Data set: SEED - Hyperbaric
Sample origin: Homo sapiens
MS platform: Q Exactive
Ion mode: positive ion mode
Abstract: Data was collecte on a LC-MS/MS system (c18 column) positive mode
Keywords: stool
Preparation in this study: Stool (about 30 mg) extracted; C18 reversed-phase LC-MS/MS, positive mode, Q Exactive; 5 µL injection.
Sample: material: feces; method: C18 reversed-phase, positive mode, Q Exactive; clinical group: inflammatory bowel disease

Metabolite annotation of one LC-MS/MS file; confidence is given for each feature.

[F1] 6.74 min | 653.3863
653.3864 = 100 "precursor"
595.3764 = 9
268.1636 = 6
220.9249 = 6
185.8280 = 5
163.0189 = 5
103.0382 = 4 "C4H7O3+"
89.0597 = 18 "C4H9O2+"
73.0288 = 6 "C3H5O2+"
61.8851 = 4
Annotation?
Ion C33H58NaO11+, likely [M+Na]+ of C33H58O11; structure open. This ion alone may not settle the call.

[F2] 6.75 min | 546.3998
403.2350 = 12
348.9850 = 3
334.9006 = 3
291.2308 = 20 "C19H31O2+"
247.2057 = 18 "C17H27O+"
209.1177 = 5 "C12H17O3+"
177.1120 = 13
165.0907 = 20 "C10H13O2+"
154.8314 = 3
149.0968 = 3
147.0806 = 5 "C10H11O+"
140.0682 = 6
133.0860 = 48
121.0649 = 31 "C8H9O+"
106.0735 = 3
91.9306 = 3
89.0598 = 100
87.0442 = 4
85.1013 = 15 "C6H13+"
71.0859 = 28 "C5H11+"
57.0704 = 12 "C4H9+"
Identity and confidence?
Ion C29H56NO8+, likely [M+NH4]+ of C29H52O8; structure open. Class: Phenol ethers.
Chance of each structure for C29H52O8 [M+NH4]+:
CCCCCCCCCc1ccc(OCCOCCOCCOCCOCCOCCOCCO)cc1 0.49
CCCCCCC(C)(C)c1ccc(OCCOCCOCCOCCOCCOCCOCCO)cc1 0.06
CCC(C)CCC(CC)c1ccc(OCCOCCOCCOCCOCCOCCOCCO)cc1 0.05
CC(C)CCCCCCc1ccc(OCCOCCOCCOCCOCCOCCOCCO)cc1 0.03
other 0.37

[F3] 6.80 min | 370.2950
228.1306 = 6
227.1279 = 100 "C12H19O4+ (C9H21N lost)"
209.1162 = 3
166.0936 = 2
165.0911 = 59 "C10H13O2+"
147.0804 = 7 "C10H11O+"
139.0753 = 9 "C8H11O2+"
133.0859 = 20
121.0648 = 78 "C8H9O+"
93.0699 = 6 "C7H9+"
90.9766 = 7
89.0598 = 42
85.1013 = 36 "C6H13+"
71.0858 = 47 "C5H11+"
57.0704 = 26 "C4H9+"
What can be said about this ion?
Ion C21H40NO4+, likely [M+NH4]+ of C21H36O4; structure open. Class: Phenol ethers.
Chance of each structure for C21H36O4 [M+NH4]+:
CCCCCCC(C)(C)c1ccc(OCCOCCOCCO)cc1 0.29
other 0.71
